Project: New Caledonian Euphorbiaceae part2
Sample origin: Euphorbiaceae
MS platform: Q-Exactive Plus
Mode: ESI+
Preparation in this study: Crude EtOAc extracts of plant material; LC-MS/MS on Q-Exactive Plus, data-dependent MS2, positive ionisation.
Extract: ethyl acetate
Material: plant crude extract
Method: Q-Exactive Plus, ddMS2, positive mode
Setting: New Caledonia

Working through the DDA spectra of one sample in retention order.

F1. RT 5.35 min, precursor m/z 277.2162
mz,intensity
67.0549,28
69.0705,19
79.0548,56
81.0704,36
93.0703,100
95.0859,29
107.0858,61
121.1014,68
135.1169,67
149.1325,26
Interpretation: Lipid FA 18:3;O (C18H30O3, [M+H-H2O]+), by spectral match. The places of the oxygens and of any double bond are not determined.
Annotated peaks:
m/z 67.0549 C5H7+
m/z 69.0705 C5H9+
m/z 79.0548 C6H7+
m/z 81.0704 C6H9+
m/z 93.0703 C7H9+
m/z 95.0859 C7H11+
m/z 107.0858 C8H11+
m/z 149.1325 C11H17+

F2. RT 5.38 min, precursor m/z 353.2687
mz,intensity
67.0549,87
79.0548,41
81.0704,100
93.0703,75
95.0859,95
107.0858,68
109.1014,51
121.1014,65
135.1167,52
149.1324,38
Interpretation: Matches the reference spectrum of MG 18:3: C21H36O4, ion [M+H]+.
Annotated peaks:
m/z 67.0549 C5H7+
m/z 79.0548 C6H7+
m/z 81.0704 C6H9+
m/z 93.0703 C7H9+
m/z 95.0859 C7H11+
m/z 107.0858 C8H11+
m/z 109.1014 C8H13+
m/z 149.1324 C11H17+

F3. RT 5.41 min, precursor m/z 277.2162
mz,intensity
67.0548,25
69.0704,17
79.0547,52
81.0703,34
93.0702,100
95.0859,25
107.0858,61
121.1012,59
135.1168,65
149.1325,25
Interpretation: C18H30O3, seen as [M+H-H2O]+: FA 18:3;O.
Annotated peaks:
m/z 67.0548 C5H7+
m/z 69.0704 C5H9+
m/z 79.0547 C6H7+
m/z 81.0703 C6H9+
m/z 93.0702 C7H9+
m/z 95.0859 C7H11+
m/z 107.0858 C8H11+
m/z 149.1325 C11H17+

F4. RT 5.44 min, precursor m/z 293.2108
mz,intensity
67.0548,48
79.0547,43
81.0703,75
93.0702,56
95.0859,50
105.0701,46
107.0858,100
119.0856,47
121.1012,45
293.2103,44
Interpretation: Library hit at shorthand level: FA 18:3;O2 | C18H30O4 | [M+H-H2O]+.
Annotated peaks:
m/z 67.0548 C5H7+
m/z 79.0547 C6H7+
m/z 81.0703 C6H9+
m/z 93.0702 C7H9+
m/z 95.0859 C7H11+
m/z 105.0701 C8H9+
m/z 107.0858 C8H11+
m/z 119.0856 C9H11+
m/z 293.2103 precursor

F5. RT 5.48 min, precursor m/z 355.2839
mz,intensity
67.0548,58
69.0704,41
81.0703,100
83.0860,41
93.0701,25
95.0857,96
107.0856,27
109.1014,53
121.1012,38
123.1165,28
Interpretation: Tentative: MG 18:2 (C21H38O4, [M+H]+).
Annotated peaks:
m/z 81.0703 C6H9+
m/z 83.0860 C6H11+
m/z 93.0701 C7H9+
m/z 95.0857 C7H11+
m/z 107.0856 C8H11+
m/z 109.1014 C8H13+
m/z 123.1165 C9H15+

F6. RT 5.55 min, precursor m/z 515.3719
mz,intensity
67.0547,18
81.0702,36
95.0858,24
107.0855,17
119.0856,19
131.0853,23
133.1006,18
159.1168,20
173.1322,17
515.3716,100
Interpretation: [M+H]+ of C32H50O5. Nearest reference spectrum Alisol B 23-acetate, CC(=O)OC(CC(C)C1=C2CC(O)C3C4(C)CCC(=O)C(C)(C)C4CCC3(C)C2(C)CC1)C1OC1(C)C; the fit is partial, so an isomer is as likely. The spectrum does not separate it from 3-O-Acetyl-16alpha-hydroxytrametenolic acid (CC(=O)OC1CCC2(C)C3=C(CCC2C1(C)C)C1(C)CC(O)C(C(CCC=C(C)C)C(=O)O)C1(C)CC3).
Annotated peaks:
m/z 67.0547 C5H7+
m/z 81.0702 C6H9+
m/z 95.0858 C7H11+
m/z 107.0855 C8H11+
m/z 119.0856 C9H11+
m/z 131.0853 C10H11+
m/z 159.1168 C12H15+
m/z 173.1322 C13H17+
m/z 515.3716 precursor

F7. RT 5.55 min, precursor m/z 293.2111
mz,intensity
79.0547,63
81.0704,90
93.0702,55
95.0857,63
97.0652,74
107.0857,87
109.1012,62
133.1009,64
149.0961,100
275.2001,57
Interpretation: [M+H-H2O]+ of FA 18:3;O2, C18H30O4; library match, given at the level the spectrum supports.
Annotated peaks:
m/z 79.0547 C6H7+
m/z 81.0704 C6H9+
m/z 93.0702 C7H9+
m/z 95.0857 C7H11+
m/z 97.0652 C6H9O+
m/z 107.0857 C8H11+
m/z 109.1012 C8H13+
m/z 149.0961 C10H13O+
m/z 275.2001 C18H27O2+

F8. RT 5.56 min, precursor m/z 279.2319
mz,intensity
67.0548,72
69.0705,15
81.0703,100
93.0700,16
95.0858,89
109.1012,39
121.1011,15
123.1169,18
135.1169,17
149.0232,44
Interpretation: Lipid FA 18:2;O (C18H32O3, [M+H-H2O]+), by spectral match.
Annotated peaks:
m/z 67.0548 C5H7+
m/z 69.0705 C5H9+
m/z 81.0703 C6H9+
m/z 93.0700 C7H9+
m/z 95.0858 C7H11+
m/z 109.1012 C8H13+
m/z 123.1169 C9H15+

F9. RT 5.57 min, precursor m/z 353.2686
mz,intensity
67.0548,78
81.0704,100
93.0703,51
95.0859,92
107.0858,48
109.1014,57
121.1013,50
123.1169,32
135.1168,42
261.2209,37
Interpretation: Lipid MG 18:3 (C21H36O4, [M+H]+), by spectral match.
Annotated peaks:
m/z 67.0548 C5H7+
m/z 81.0704 C6H9+
m/z 93.0703 C7H9+
m/z 95.0859 C7H11+
m/z 107.0858 C8H11+
m/z 109.1014 C8H13+
m/z 123.1169 C9H15+
m/z 261.2209 C18H29O+

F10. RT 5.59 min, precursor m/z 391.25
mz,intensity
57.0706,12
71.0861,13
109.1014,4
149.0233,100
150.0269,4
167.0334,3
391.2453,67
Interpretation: No confident match or formula.

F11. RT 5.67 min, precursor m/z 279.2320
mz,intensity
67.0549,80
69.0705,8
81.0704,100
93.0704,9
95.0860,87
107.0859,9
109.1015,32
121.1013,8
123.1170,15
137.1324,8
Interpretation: Lipid FA 18:3 (C18H30O2, [M+H]+), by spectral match.
Annotated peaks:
m/z 67.0549 C5H7+
m/z 69.0705 C5H9+
m/z 81.0704 C6H9+
m/z 93.0704 C7H9+
m/z 95.0860 C7H11+
m/z 107.0859 C8H11+
m/z 109.1015 C8H13+
m/z 123.1170 C9H15+
m/z 137.1324 C10H17+

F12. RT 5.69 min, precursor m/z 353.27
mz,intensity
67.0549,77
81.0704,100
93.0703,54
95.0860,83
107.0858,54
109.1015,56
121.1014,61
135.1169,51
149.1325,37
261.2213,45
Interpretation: MG 18:3, C21H36O4, [M+H]+ (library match). Double-bond position and branching are not determined.
Annotated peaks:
m/z 67.0549 C5H7+
m/z 81.0704 C6H9+
m/z 93.0703 C7H9+
m/z 95.0860 C7H11+
m/z 107.0858 C8H11+
m/z 109.1015 C8H13+
m/z 149.1325 C11H17+
m/z 261.2213 C18H29O+

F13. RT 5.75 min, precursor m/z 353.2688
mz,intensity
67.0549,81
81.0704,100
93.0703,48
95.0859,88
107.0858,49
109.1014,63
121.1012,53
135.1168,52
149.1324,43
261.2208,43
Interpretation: [M+H]+ of MG 18:3, C21H36O4; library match, given at the level the spectrum supports.
Annotated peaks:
m/z 67.0549 C5H7+
m/z 81.0704 C6H9+
m/z 93.0703 C7H9+
m/z 95.0859 C7H11+
m/z 107.0858 C8H11+
m/z 109.1014 C8H13+
m/z 149.1324 C11H17+
m/z 261.2208 C18H29O+

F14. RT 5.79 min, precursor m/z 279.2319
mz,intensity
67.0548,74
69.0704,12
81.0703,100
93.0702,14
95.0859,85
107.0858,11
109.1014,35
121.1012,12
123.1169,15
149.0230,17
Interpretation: C18H32O3, seen as [M+H-H2O]+: FA 18:2;O.
Annotated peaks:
m/z 67.0548 C5H7+
m/z 69.0704 C5H9+
m/z 81.0703 C6H9+
m/z 93.0702 C7H9+
m/z 95.0859 C7H11+
m/z 107.0858 C8H11+
m/z 109.1014 C8H13+
m/z 123.1169 C9H15+

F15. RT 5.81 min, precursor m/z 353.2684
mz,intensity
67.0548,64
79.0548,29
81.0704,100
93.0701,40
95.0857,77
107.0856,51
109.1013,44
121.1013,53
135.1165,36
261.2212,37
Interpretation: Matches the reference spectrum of MG 18:3: C21H36O4, ion [M+H]+. Double-bond position and branching are not determined.
Annotated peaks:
m/z 67.0548 C5H7+
m/z 79.0548 C6H7+
m/z 81.0704 C6H9+
m/z 93.0701 C7H9+
m/z 95.0857 C7H11+
m/z 107.0856 C8H11+
m/z 109.1013 C8H13+
m/z 261.2212 C18H29O+

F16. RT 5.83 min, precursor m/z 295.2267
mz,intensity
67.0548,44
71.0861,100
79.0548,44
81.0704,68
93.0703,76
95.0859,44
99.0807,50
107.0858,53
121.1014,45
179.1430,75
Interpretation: FA 18:3;O, C18H30O3, [M+H]+ (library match).
Annotated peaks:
m/z 67.0548 C5H7+
m/z 71.0861 C5H11+
m/z 79.0548 C6H7+
m/z 81.0704 C6H9+
m/z 93.0703 C7H9+
m/z 95.0859 C7H11+
m/z 99.0807 C6H11O+
m/z 107.0858 C8H11+
m/z 179.1430 C12H19O+

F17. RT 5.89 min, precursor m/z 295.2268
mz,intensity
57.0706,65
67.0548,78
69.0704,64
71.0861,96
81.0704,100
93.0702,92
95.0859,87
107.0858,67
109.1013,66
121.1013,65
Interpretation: Lipid FA 18:3;O (C18H30O3, [M+H]+), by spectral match.
Annotated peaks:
m/z 57.0706 C4H9+
m/z 67.0548 C5H7+
m/z 69.0704 C5H9+
m/z 71.0861 C5H11+
m/z 81.0704 C6H9+
m/z 93.0702 C7H9+
m/z 95.0859 C7H11+
m/z 107.0858 C8H11+
m/z 109.1013 C8H13+

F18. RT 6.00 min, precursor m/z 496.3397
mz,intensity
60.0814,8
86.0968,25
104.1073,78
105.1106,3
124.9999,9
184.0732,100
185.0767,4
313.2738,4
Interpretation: Lipid: LPC 16:0 (C24H50NO7P, [M+H]+).
Annotated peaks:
m/z 60.0814 C3H10N+
m/z 86.0968 C5H12N+
m/z 104.1073 C5H14NO+
m/z 124.9999 C2H6O4P+
m/z 184.0732 C5H15NO4P+

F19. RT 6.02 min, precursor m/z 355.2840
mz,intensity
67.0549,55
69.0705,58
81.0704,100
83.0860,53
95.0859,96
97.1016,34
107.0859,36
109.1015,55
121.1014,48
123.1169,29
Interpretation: Tentative: MG 18:2 (C21H38O4, [M+H]+).
Annotated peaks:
m/z 81.0704 C6H9+
m/z 83.0860 C6H11+
m/z 95.0859 C7H11+
m/z 97.1016 C7H13+
m/z 107.0859 C8H11+
m/z 109.1015 C8H13+
m/z 123.1169 C9H15+

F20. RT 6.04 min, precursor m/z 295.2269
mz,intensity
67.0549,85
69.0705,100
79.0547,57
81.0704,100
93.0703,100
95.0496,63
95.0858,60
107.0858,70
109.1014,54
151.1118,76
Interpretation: [M+H]+ of FA 18:3;O, C18H30O3; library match, given at the level the spectrum supports.
Annotated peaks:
m/z 67.0549 C5H7+
m/z 69.0705 C5H9+
m/z 79.0547 C6H7+
m/z 81.0704 C6H9+
m/z 93.0703 C7H9+
m/z 95.0496 C6H7O+
m/z 95.0858 C7H11+
m/z 107.0858 C8H11+
m/z 109.1014 C8H13+
m/z 151.1118 C10H15O+

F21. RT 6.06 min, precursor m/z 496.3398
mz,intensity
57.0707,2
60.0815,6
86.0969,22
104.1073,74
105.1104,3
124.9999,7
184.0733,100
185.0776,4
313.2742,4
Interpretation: LPC 16:0, C24H50NO7P, [M+H]+; lysophosphatidylcholine by its class-specific fragments.
Annotated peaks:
m/z 60.0815 C3H10N+
m/z 86.0969 C5H12N+
m/z 104.1073 C5H14NO+
m/z 124.9999 C2H6O4P+
m/z 184.0733 C5H15NO4P+

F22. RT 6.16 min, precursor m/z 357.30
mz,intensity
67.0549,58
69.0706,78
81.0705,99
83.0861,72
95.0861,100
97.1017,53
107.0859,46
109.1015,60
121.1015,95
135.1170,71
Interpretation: C21H40O4, seen as [M+H]+: MG 18:1.
Annotated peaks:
m/z 67.0549 C5H7+
m/z 69.0706 C5H9+
m/z 81.0705 C6H9+
m/z 83.0861 C6H11+
m/z 95.0861 C7H11+
m/z 97.1017 C7H13+
m/z 107.0859 C8H11+
m/z 109.1015 C8H13+

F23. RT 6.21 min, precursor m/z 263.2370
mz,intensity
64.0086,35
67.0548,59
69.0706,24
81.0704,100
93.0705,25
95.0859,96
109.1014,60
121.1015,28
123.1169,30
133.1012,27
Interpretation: Unknown.

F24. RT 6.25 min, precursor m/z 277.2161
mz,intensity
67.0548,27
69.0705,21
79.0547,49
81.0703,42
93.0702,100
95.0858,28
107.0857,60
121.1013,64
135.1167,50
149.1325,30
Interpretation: Lipid FA 18:3;O (C18H30O3, [M+H-H2O]+), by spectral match.
Annotated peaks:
m/z 67.0548 C5H7+
m/z 69.0705 C5H9+
m/z 79.0547 C6H7+
m/z 81.0703 C6H9+
m/z 93.0702 C7H9+
m/z 95.0858 C7H11+
m/z 107.0857 C8H11+
m/z 149.1325 C11H17+

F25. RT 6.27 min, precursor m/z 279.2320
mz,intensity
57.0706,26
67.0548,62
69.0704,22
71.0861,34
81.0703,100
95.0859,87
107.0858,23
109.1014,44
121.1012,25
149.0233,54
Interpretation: FA 18:2;O, C18H32O3, [M+H-H2O]+ (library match).
Annotated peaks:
m/z 57.0706 C4H9+
m/z 67.0548 C5H7+
m/z 69.0704 C5H9+
m/z 71.0861 C5H11+
m/z 81.0703 C6H9+
m/z 95.0859 C7H11+
m/z 107.0858 C8H11+
m/z 109.1014 C8H13+

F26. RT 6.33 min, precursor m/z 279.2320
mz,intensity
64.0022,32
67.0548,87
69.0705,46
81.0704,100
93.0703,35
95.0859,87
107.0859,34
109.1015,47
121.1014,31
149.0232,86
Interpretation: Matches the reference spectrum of FA 18:2;O: C18H32O3, ion [M+H-H2O]+.
Annotated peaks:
m/z 67.0548 C5H7+
m/z 69.0705 C5H9+
m/z 81.0704 C6H9+
m/z 93.0703 C7H9+
m/z 95.0859 C7H11+
m/z 107.0859 C8H11+
m/z 109.1015 C8H13+

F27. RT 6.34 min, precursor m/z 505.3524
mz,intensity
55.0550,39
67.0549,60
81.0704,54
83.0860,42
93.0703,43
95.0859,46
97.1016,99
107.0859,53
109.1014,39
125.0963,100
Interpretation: No annotation.

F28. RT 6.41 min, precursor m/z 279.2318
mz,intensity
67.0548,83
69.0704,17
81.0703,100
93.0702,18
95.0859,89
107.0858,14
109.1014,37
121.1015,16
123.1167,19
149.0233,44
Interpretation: C18H32O3, seen as [M+H-H2O]+: FA 18:2;O.
Annotated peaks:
m/z 67.0548 C5H7+
m/z 69.0704 C5H9+
m/z 81.0703 C6H9+
m/z 93.0702 C7H9+
m/z 95.0859 C7H11+
m/z 107.0858 C8H11+
m/z 109.1014 C8H13+
m/z 123.1167 C9H15+

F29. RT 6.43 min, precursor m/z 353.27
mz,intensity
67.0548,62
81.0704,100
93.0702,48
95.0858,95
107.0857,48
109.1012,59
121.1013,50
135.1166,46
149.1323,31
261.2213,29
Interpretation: C21H36O4, seen as [M+H]+: MG 18:3.
Annotated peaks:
m/z 67.0548 C5H7+
m/z 81.0704 C6H9+
m/z 93.0702 C7H9+
m/z 95.0858 C7H11+
m/z 107.0857 C8H11+
m/z 109.1012 C8H13+
m/z 149.1323 C11H17+
m/z 261.2213 C18H29O+

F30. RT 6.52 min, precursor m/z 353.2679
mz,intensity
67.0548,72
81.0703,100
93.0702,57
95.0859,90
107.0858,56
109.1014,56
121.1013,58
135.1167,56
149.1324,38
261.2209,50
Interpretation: [M+H]+ of MG 18:3, C21H36O4; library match, given at the level the spectrum supports.
Annotated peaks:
m/z 67.0548 C5H7+
m/z 81.0703 C6H9+
m/z 93.0702 C7H9+
m/z 95.0859 C7H11+
m/z 107.0858 C8H11+
m/z 109.1014 C8H13+
m/z 149.1324 C11H17+
m/z 261.2209 C18H29O+

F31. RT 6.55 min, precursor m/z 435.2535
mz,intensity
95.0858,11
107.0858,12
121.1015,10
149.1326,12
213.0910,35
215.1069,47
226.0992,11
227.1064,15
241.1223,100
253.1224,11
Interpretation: Unassigned.

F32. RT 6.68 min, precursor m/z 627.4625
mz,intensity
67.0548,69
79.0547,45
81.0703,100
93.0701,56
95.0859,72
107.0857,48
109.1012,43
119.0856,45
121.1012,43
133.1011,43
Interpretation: Not annotated.

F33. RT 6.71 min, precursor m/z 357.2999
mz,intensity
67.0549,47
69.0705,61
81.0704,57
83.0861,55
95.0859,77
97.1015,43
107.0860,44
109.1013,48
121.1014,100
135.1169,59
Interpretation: MG 18:1, C21H40O4, [M+H]+ (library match).
Annotated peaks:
m/z 67.0549 C5H7+
m/z 69.0705 C5H9+
m/z 81.0704 C6H9+
m/z 83.0861 C6H11+
m/z 95.0859 C7H11+
m/z 97.1015 C7H13+
m/z 107.0860 C8H11+
m/z 109.1013 C8H13+

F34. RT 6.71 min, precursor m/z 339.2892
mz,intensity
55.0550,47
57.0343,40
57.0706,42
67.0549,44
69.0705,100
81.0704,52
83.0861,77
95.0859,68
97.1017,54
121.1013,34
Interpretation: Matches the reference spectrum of MG 18:1: C21H40O4, ion [M+H-H2O]+.
Annotated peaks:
m/z 55.0550 C4H7+
m/z 57.0343 C3H5O+
m/z 57.0706 C4H9+
m/z 67.0549 C5H7+
m/z 69.0705 C5H9+
m/z 81.0704 C6H9+
m/z 83.0861 C6H11+
m/z 95.0859 C7H11+
m/z 97.1017 C7H13+

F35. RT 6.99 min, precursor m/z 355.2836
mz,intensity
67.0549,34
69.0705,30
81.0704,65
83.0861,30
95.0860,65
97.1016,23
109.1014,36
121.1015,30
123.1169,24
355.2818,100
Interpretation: C21H38O4, [M+H]+: MG 18:2 or an isomer (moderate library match).
Annotated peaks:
m/z 81.0704 C6H9+
m/z 83.0861 C6H11+
m/z 95.0860 C7H11+
m/z 97.1016 C7H13+
m/z 109.1014 C8H13+
m/z 123.1169 C9H15+
m/z 355.2818 precursor

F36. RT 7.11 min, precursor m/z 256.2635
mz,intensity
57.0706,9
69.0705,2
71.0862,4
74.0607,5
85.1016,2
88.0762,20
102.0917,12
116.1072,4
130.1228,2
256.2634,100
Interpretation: Level 2: Palmitamide | C16H33NO | [M+H]+ | CCCCCCCCCCCCCCCC(N)=O Shorthand FA 16:0 amide. Chain isomers are possible.
Annotated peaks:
m/z 57.0706 C4H9+
m/z 69.0705 C5H9+
m/z 71.0862 C5H11+
m/z 74.0607 C3H8NO+
m/z 85.1016 C6H13+
m/z 88.0762 C4H10NO+
m/z 102.0917 C5H12NO+
m/z 116.1072 C6H14NO+
m/z 130.1228 C7H16NO+
m/z 256.2634 precursor

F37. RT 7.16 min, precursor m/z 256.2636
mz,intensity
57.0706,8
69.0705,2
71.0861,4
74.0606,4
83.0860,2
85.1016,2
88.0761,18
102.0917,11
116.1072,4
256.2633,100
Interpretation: [M+H]+, C16H33NO, C(CCCCCCCCCCCC)CCC(N)=O, Palmitamide [level 2] Branching and double-bond position are not determined by this spectrum.
Annotated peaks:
m/z 57.0706 C4H9+
m/z 69.0705 C5H9+
m/z 71.0861 C5H11+
m/z 74.0606 C3H8NO+
m/z 83.0860 C6H11+
m/z 85.1016 C6H13+
m/z 88.0761 C4H10NO+
m/z 102.0917 C5H12NO+
m/z 116.1072 C6H14NO+
m/z 256.2633 precursor

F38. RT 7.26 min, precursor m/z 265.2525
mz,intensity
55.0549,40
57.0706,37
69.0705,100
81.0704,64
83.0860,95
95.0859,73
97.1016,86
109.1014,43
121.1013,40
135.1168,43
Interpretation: FA 18:1, C18H34O2, [M+H-H2O]+ (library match). Double-bond position and branching are not determined.
Annotated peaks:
m/z 55.0549 C4H7+
m/z 57.0706 C4H9+
m/z 69.0705 C5H9+
m/z 81.0704 C6H9+
m/z 83.0860 C6H11+
m/z 95.0859 C7H11+
m/z 97.1016 C7H13+
m/z 109.1014 C8H13+
